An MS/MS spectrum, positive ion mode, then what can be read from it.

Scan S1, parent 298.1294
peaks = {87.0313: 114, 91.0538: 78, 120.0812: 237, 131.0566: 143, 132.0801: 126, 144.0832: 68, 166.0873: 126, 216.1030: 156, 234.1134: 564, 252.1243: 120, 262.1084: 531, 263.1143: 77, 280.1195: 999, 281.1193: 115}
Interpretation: Ion C14H20NO6+, likely [M+H]+ of C14H19NO6; structure open. Confidence 0.96. Elutes at 1.9 min.
Candidates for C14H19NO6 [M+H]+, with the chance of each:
O=C(O)C(Cc1ccccc1)NCC1(O)OCC(O)C1O, p=0.24
O=C(O)C(Cc1ccccc1)NCC(=O)C(O)C(O)CO, p=0.19
not listed, p=0.57
Peaks:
91.0538 = C7H7+
120.0812 = C8H10N+ (C6H10O6 lost)
132.0801 = C9H10N+ (C5H10O6 lost)
166.0873 = C9H12NO2+ (C5H8O4 lost)
216.1030 = C13H14NO2+ (CH6O4 lost)
234.1134 = C13H16NO3+ (CH2O2 + H2O lost)
252.1243 = C13H18NO4+ (CH2O2 lost)
262.1084 = C14H16NO4+ (2 H2O lost)
280.1195 = C14H18NO5+ (H2O lost)

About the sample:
Organism or sample type: Homo sapiens
Instrument: maXis
Preparation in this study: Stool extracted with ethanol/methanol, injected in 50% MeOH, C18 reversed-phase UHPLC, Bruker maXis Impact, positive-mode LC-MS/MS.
Extract: ethanol extraction
Recent antibiotic use: <6 months
Clinical group: rotavirus vaccine non-responder
Material: stool
Study: CMI - UVA Fecal Metabolomics 10.11.2018
Keywords: CMI, GNPS, Fecal, Metabolomics
Repository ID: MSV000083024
